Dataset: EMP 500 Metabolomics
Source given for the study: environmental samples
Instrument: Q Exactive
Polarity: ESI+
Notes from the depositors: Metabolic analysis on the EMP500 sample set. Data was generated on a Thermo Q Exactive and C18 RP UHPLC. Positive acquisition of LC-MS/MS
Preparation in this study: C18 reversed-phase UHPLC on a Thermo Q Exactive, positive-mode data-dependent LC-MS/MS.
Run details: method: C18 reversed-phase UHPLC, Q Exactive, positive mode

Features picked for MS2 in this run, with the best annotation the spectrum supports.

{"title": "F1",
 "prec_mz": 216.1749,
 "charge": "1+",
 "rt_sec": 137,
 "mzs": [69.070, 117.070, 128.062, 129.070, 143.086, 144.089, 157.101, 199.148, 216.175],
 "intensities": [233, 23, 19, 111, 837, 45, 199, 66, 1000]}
The ion is C15H22N+.
Annotated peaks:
  69.070 C5H9+
  129.070 C10H9+ (C5H13N lost)
  143.086 C11H11+ (C4H11N lost)
  157.101 C12H13+ (C3H9N lost)
  199.148 C15H19+ (NH3 lost)
  216.175 precursor

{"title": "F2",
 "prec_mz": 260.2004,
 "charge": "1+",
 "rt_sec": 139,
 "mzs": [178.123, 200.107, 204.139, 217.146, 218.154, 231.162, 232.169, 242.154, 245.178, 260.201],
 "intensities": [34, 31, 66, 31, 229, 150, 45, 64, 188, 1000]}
Likely formula C17H25NO ([M+H]+, ion C17H26NO+).
Annotated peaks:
  178.123 C11H16NO+ (C6H10 lost)
  204.139 C13H18NO+ (C4H8 lost)
  217.146 C14H19NO+•
  218.154 C14H20NO+ (C3H6 lost)
  231.162 C15H21NO+•
  232.169 C15H22NO+ (C2H4 lost)
  245.178 C16H23NO+•
  260.201 precursor

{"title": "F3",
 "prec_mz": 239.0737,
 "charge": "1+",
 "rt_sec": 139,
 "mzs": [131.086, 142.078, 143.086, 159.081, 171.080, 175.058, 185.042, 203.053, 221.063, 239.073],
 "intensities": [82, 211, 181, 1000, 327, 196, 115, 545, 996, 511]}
Likely formula C12H14O3S ([M+H]+, ion C12H15O3S+).
Annotated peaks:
  131.086 C10H11+
  142.078 C11H10+•
  143.086 C11H11+ (CH4O3S lost)
  159.081 C11H11O+ (CH4O2S lost)
  171.080 C12H11O+ (H4O2S lost)
  175.058 C11H11S+ (CH2O2 + H2O lost)
  185.042 C12H9S+ (3 H2O lost)
  203.053 C12H11OS+ (2 H2O lost)
  221.063 C12H13O2S+ (H2O lost)
  239.073 precursor

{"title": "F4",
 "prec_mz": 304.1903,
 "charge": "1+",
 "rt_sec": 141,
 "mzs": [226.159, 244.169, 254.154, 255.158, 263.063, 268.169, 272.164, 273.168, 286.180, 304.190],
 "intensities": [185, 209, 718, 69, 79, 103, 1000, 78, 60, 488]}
Tentative composition C18H26NO3+.
Annotated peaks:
  226.159 C16H20N+ (C2H6O3 lost)
  244.169 C16H22NO+ (C2H4O2 lost)
  254.154 C17H20NO+ (CH6O2 lost)
  268.169 C18H22NO+ (2 H2O lost)
  272.164 C17H22NO2+ (CH4O lost)
  286.180 C18H24NO2+ (H2O lost)
  304.190 precursor

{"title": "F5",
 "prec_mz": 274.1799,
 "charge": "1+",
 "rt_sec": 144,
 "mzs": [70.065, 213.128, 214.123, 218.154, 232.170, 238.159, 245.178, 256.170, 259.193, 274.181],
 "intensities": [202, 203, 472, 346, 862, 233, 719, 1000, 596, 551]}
Likely formula C17H23NO2 ([M+H]+, ion C17H24NO2+).
Annotated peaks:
  70.065 C4H8N+
  213.128 C15H17O+ (C2H7NO lost)
  214.123 C14H16NO+ (C3H8O lost)
  218.154 C14H20NO+ (C3H4O lost)
  232.170 C15H22NO+ (C2H2O lost)
  238.159 C17H20N+ (2 H2O lost)
  245.178 C16H23NO+•
  256.170 C17H22NO+ (H2O lost)
  274.181 precursor

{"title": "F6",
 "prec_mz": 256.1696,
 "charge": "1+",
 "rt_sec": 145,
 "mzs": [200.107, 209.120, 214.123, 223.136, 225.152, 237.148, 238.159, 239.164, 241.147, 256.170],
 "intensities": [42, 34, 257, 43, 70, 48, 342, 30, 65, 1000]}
The ion is C17H22NO+. Co-elutes with F5, which gives this ion as a fragment: possibly formed in the source.
Annotated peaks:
  200.107 C13H14NO+ (C4H8 lost)
  214.123 C14H16NO+ (C3H6 lost)
  223.136 C16H17N+•
  225.152 C16H19N+•
  238.159 C17H20N+ (H2O lost)
  241.147 C16H19NO+•
  256.170 precursor

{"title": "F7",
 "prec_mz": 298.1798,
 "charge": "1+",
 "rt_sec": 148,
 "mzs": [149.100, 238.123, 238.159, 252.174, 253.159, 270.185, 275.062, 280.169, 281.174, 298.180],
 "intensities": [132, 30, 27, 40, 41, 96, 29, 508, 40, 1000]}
Likely formula C19H23NO2 ([M+H]+, ion C19H24NO2+).
Annotated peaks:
  238.123 C16H16NO+ (C3H8O lost)
  238.159 C17H20N+ (C2H4O2 lost)
  252.174 C18H22N+ (CH2O2 lost)
  253.159 C18H21O+ (CH3NO lost)
  270.185 C18H24NO+ (CO lost)
  280.169 C19H22NO+ (H2O lost)
  298.180 precursor

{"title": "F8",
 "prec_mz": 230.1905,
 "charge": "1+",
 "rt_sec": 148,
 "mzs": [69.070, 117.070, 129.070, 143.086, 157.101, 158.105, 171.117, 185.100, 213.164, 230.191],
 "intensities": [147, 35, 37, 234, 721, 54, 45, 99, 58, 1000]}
The ion is C16H24N+.
Annotated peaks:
  69.070 C5H9+
  117.070 C9H9+
  129.070 C10H9+
  143.086 C11H11+ (C5H13N lost)
  157.101 C12H13+ (C4H11N lost)
  171.117 C13H15+ (C3H9N lost)
  213.164 C16H21+ (NH3 lost)
  230.191 precursor

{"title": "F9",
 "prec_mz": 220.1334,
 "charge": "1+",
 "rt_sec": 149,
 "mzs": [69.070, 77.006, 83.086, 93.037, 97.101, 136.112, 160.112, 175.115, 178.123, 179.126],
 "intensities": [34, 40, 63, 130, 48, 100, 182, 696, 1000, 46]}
Likely formula C13H17NO2 ([M+H]+, ion C13H18NO2+).
Annotated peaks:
  83.086 C6H11+
  97.101 C7H13+
  136.112 C9H14N+ (C4H4O2 lost)
  160.112 C11H14N+ (C2H4O2 lost)
  178.123 C11H16NO+ (C2H2O lost)

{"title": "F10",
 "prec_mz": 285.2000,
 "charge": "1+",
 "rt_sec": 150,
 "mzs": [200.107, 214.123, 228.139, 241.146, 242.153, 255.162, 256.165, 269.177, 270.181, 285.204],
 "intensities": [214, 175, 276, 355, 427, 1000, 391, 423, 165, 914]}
No annotation.

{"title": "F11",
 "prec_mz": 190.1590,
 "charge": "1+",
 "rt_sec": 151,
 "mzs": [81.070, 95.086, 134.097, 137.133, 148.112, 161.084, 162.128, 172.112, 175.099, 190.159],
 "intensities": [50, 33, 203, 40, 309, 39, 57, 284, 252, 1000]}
The ion is C13H20N+.
Annotated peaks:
  81.070 C6H9+
  95.086 C7H11+ (C6H9N lost)
  134.097 C9H12N+ (C4H8 lost)
  137.133 C10H17+ (C3H3N lost)
  148.112 C10H14N+ (C3H6 lost)
  162.128 C11H16N+ (C2H4 lost)
  190.159 precursor

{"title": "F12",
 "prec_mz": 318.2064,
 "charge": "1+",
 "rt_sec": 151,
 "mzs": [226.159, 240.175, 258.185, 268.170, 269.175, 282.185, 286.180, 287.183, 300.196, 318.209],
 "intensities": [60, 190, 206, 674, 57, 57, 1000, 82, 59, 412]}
The ion is C19H28NO3+.
Annotated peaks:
  226.159 C16H20N+ (C3H8O3 lost)
  240.175 C17H22N+ (C2H6O3 lost)
  258.185 C17H24NO+ (C2H4O2 lost)
  268.170 C18H22NO+ (CH6O2 lost)
  282.185 C19H24NO+ (2 H2O lost)
  286.180 C18H24NO2+ (CH4O lost)
  300.196 C19H26NO2+ (H2O lost)
  318.209 precursor
